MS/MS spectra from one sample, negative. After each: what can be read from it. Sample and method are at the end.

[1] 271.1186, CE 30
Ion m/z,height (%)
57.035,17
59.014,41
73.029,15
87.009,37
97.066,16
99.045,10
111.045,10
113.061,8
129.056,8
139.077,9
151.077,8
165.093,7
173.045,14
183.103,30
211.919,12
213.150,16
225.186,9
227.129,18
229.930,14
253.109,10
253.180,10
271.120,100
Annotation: Ion formula probably C13H19O6-. Estimated probability 0.84. Eluted at 0.3 min.
Annotated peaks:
- 57.035: C3H5O-
- 59.014: C2H3O2-
- 73.029: C3H5O2- loss of C10H14O4
- 87.009: C3H3O3- loss of C10H16O3
- 97.066: C6H9O- loss of C7H10O5
- 99.045: C5H7O2- loss of C8H12O4
- 111.045: C6H7O2- loss of C7H12O4
- 113.061: C6H9O2- loss of C7H10O4
- 129.056: C6H9O3- loss of C7H10O3
- 139.077: C8H11O2- loss of C5H8O4
- 151.077: C9H11O2- loss of C4H8O4
- 165.093: C10H13O2- loss of C3H6O4
- 173.045: C7H9O5- loss of C6H10O
- 183.103: C10H15O3- loss of C3H4O3
- 227.129: C12H19O4- loss of CO2
- 253.109: C13H17O5- loss of H2O
- 271.120: C13H19O6- (precursor)

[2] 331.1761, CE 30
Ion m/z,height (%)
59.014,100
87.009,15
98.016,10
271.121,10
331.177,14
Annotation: Ion formula C16H27O7-; adduct and structure open. Estimated probability 0.98. Eluted at 0.3 min.
Annotated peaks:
- 59.014: C2H3O2-
- 87.009: C3H3O3-
- 331.177: C16H27O7- (precursor)

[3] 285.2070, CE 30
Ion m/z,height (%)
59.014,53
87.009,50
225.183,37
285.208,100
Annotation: Ion formula C16H29O4-; adduct and structure open. Estimated probability 0.99. Eluted at 0.3 min.
Annotated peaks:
- 59.014: C2H3O2-
- 87.009: C3H3O3- loss of C13H26O
- 285.208: C16H29O4- (precursor)

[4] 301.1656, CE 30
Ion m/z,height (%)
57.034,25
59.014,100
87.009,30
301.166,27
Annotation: Ion formula C15H25O6-; adduct and structure open. Estimated probability 0.99. Eluted at 0.3 min.
Annotated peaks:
- 57.034: C3H5O-
- 59.014: C2H3O2-
- 87.009: C3H3O3-
- 301.166: C15H25O6- (precursor)

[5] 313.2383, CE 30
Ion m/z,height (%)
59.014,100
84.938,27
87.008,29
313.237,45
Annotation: Ion formula C18H33O4-; adduct and structure open. Estimated probability 0.93. Eluted at 0.3 min.
Annotated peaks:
- 59.014: C2H3O2-
- 87.008: C3H3O3-
- 313.237: C18H33O4- (precursor)

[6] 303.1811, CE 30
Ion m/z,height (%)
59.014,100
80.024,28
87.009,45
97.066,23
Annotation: Ion formula C15H27O6-; adduct and structure open. Estimated probability 0.94. Eluted at 0.3 min.
Annotated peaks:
- 59.014: C2H3O2-
- 87.009: C3H3O3-
- 97.066: C6H9O-

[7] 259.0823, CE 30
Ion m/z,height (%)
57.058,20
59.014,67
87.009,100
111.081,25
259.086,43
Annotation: Ion formula C11H15O7-; adduct and structure open. Estimated probability 0.99. Eluted at 0.3 min.
Annotated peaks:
- 59.014: C2H3O2-
- 87.009: C3H3O3- loss of C8H12O4
- 111.081: C7H11O- loss of C4H4O6

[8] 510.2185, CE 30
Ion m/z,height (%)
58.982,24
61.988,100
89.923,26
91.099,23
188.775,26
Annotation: Unassigned. Eluted at 0.3 min.

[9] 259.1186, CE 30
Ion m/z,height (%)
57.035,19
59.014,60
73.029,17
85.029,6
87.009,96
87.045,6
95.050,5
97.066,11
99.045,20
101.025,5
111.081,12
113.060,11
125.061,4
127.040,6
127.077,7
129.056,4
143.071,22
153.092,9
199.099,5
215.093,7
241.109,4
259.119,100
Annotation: Ion formula C12H19O6-; adduct and structure open. Estimated probability 1.00. Eluted at 0.3 min.
Annotated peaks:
- 57.035: C3H5O-
- 59.014: C2H3O2-
- 73.029: C3H5O2- loss of C9H14O4
- 85.029: C4H5O2- loss of C8H14O4
- 87.009: C3H3O3- loss of C9H16O3
- 87.045: C4H7O2- loss of C8H12O4
- 95.050: C6H7O- loss of C6H12O5
- 97.066: C6H9O- loss of C6H10O5
- 99.045: C5H7O2- loss of C7H12O4
- 101.025: C4H5O3- loss of C8H14O3
- 111.081: C7H11O- loss of C5H8O5
- 113.060: C6H9O2- loss of C6H10O4
- 125.061: C7H9O2- loss of C5H10O4
- 127.040: C6H7O3- loss of C6H12O3
- 127.077: C7H11O2- loss of C5H8O4
- 129.056: C6H9O3- loss of C6H10O3
- 143.071: C7H11O3- loss of C5H8O3
- 153.092: C9H13O2- loss of C3H6O4
- 215.093: C10H15O5- loss of C2H4O
- 241.109: C12H17O5- loss of H2O
- 259.119: C12H19O6- (precursor)

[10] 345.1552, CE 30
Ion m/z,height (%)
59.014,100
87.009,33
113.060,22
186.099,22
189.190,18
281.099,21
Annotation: Ion formula C16H25O8-; adduct and structure open. Estimated probability 0.97. Eluted at 0.3 min.
Annotated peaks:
- 59.014: C2H3O2-
- 87.009: C3H3O3-
- 113.060: C6H9O2-

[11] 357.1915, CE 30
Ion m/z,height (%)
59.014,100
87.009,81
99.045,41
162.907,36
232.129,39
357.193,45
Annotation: Ion formula C18H29O7-; adduct and structure open. Estimated probability 0.90. Eluted at 0.3 min.
Annotated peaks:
- 59.014: C2H3O2-
- 87.009: C3H3O3-
- 99.045: C5H7O2-
- 357.193: C18H29O7- (precursor)

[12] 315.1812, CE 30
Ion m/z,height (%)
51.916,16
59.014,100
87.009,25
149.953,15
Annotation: Ion formula C16H27O6-; adduct and structure open. Estimated probability 0.91. Eluted at 0.3 min.
Annotated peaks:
- 59.014: C2H3O2-
- 87.009: C3H3O3-

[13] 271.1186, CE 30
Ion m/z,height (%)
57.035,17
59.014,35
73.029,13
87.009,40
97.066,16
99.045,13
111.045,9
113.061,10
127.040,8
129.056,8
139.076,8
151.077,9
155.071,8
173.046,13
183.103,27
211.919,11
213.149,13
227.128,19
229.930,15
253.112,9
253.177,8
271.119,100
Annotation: Ion formula C13H19O6-; adduct and structure open. Estimated probability 0.98. Eluted at 0.4 min.
Annotated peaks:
- 57.035: C3H5O-
- 59.014: C2H3O2-
- 73.029: C3H5O2- loss of C10H14O4
- 87.009: C3H3O3- loss of C10H16O3
- 97.066: C6H9O- loss of C7H10O5
- 99.045: C5H7O2- loss of C8H12O4
- 111.045: C6H7O2- loss of C7H12O4
- 113.061: C6H9O2- loss of C7H10O4
- 127.040: C6H7O3- loss of C7H12O3
- 129.056: C6H9O3- loss of C7H10O3
- 139.076: C8H11O2- loss of C5H8O4
- 151.077: C9H11O2- loss of C4H8O4
- 155.071: C8H11O3- loss of C5H8O3
- 173.046: C7H9O5- loss of C6H10O
- 183.103: C10H15O3- loss of C3H4O3
- 227.128: C12H19O4- loss of CO2
- 271.119: C13H19O6- (precursor)

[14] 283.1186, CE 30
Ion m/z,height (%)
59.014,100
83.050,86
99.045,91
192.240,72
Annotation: Ion formula C14H19O6-; adduct and structure open. Estimated probability 0.91. Eluted at 0.4 min.
Annotated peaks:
- 59.014: C2H3O2-
- 83.050: C5H7O-
- 99.045: C5H7O2- loss of C9H12O4

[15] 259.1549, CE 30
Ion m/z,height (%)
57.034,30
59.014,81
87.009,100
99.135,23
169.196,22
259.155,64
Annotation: Ion formula C13H23O5-; adduct and structure open. Estimated probability 0.98. Eluted at 0.4 min.
Annotated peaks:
- 57.034: C3H5O-
- 59.014: C2H3O2-
- 87.009: C3H3O3- loss of C10H20O2
- 259.155: C13H23O5- (precursor)

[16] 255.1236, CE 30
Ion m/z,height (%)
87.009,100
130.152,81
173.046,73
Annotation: Ion formula C13H19O5-; adduct and structure open. Estimated probability 0.92. Eluted at 0.4 min.
Annotated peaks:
- 87.009: C3H3O3- loss of C10H16O2
- 173.046: C7H9O5- loss of C6H10

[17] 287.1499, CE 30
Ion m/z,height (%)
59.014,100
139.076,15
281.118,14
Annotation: Ion formula C14H23O6-; adduct and structure open. Estimated probability 0.94. Eluted at 0.4 min.
Annotated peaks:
- 59.014: C2H3O2-
- 139.076: C8H11O2- loss of C6H12O4

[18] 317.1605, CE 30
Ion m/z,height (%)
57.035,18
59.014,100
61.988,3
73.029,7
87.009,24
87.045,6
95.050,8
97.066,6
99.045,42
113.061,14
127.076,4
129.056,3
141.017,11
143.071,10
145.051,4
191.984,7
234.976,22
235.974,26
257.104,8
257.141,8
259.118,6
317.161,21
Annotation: Ion formula probably C15H25O7-. Estimated probability 0.84. Eluted at 0.4 min.
Annotated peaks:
- 57.035: C3H5O-
- 59.014: C2H3O2-
- 73.029: C3H5O2-
- 87.009: C3H3O3-
- 87.045: C4H7O2-
- 95.050: C6H7O-
- 97.066: C6H9O-
- 99.045: C5H7O2-
- 113.061: C6H9O2-
- 143.071: C7H11O3- loss of C8H14O4
- 257.104: C12H17O6- loss of C3H8O
- 259.118: C12H19O6- loss of C3H6O
- 317.161: C15H25O7- (precursor)

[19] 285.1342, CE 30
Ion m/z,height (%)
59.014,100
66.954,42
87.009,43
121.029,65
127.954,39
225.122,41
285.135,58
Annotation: Ion formula C14H21O6-; adduct and structure open. Estimated probability 0.99. Eluted at 0.4 min.
Annotated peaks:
- 59.014: C2H3O2-
- 87.009: C3H3O3- loss of C11H18O3
- 121.029: C7H5O2- loss of C7H16O4
- 285.135: C14H21O6- (precursor)

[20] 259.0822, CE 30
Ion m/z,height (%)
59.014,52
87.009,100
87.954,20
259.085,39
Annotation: Ion formula C11H15O7-; adduct and structure open. Estimated probability 0.98. Eluted at 0.4 min.
Possible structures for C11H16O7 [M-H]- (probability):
- 0.16 CCCCC(=O)OCC(O)C1OC(=O)C(O)=C1O
- 0.10 CC(=O)OC1C(C)OC(O)(C(C)=O)C1(O)C(C)=O
- 0.10 CC(=O)C1(O)OC(C)C(O)(C(C)=O)C1(O)C(C)=O
- 0.64 something else
Annotated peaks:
- 59.014: C2H3O2-
- 87.009: C3H3O3- loss of C8H12O4
- 259.085: C11H15O7- (precursor)

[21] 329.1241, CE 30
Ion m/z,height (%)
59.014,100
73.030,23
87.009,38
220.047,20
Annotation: Ion formula C15H21O8-; adduct and structure open. Estimated probability 0.91. Eluted at 0.4 min.
Annotated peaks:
- 59.014: C2H3O2-
- 73.030: C3H5O2-
- 87.009: C3H3O3-

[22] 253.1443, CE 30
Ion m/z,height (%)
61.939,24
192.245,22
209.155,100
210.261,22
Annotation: Ion formula C14H21O4-; adduct and structure open. Estimated probability 1.00. Eluted at 0.4 min.
Annotated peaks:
- 209.155: C13H21O2- loss of CO2

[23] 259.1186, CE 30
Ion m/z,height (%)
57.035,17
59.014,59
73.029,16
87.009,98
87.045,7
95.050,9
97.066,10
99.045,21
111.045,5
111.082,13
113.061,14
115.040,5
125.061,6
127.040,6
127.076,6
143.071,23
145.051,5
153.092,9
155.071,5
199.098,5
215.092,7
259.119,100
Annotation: Ion formula C12H19O6-; adduct and structure open. Estimated probability 0.99. Eluted at 0.4 min.
Annotated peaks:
- 57.035: C3H5O-
- 59.014: C2H3O2-
- 73.029: C3H5O2- loss of C9H14O4
- 87.009: C3H3O3- loss of C9H16O3
- 87.045: C4H7O2- loss of C8H12O4
- 95.050: C6H7O- loss of C6H12O5
- 97.066: C6H9O- loss of C6H10O5
- 99.045: C5H7O2- loss of C7H12O4
- 111.045: C6H7O2- loss of C6H12O4
- 111.082: C7H11O- loss of C5H8O5
- 113.061: C6H9O2- loss of C6H10O4
- 115.040: C5H7O3- loss of C7H12O3
- 125.061: C7H9O2- loss of C5H10O4
- 127.040: C6H7O3- loss of C6H12O3
- 127.076: C7H11O2- loss of C5H8O4
- 143.071: C7H11O3- loss of C5H8O3
- 145.051: C6H9O4- loss of C6H10O2
- 153.092: C9H13O2- loss of C3H6O4
- 155.071: C8H11O3- loss of C4H8O3
- 199.098: C10H15O4- loss of C2H4O2
- 215.092: C10H15O5- loss of C2H4O
- 259.119: C12H19O6- (precursor)

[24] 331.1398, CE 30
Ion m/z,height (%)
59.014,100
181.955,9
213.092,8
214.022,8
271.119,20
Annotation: Ion formula C15H23O8-; adduct and structure open. Estimated probability 0.91. Eluted at 0.4 min.
Annotated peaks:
- 59.014: C2H3O2-
- 213.092: C14H13O2- loss of CH10O6
- 271.119: C13H19O6- loss of C2H4O2

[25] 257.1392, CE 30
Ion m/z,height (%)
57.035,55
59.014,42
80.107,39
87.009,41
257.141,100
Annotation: Ion formula C13H21O5-; adduct and structure open. Estimated probability 0.98. Eluted at 0.4 min.
Annotated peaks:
- 57.035: C3H5O-
- 59.014: C2H3O2- loss of C11H18O3
- 87.009: C3H3O3- loss of C10H18O2
- 257.141: C13H21O5- (precursor)

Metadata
Source: Caenorhabditis elegans
Mass spectrometer: Thermo Orbitrap ID-X Tribrid
Material: whole worms (day 1 adults)
Genotype: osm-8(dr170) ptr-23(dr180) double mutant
Medium: NGM plates with OP50, 51 mM NaCl
Time: day 1 adult
Method: negative mode lipidomics, C18
This injection: sample source: C.Elegans tissue
Data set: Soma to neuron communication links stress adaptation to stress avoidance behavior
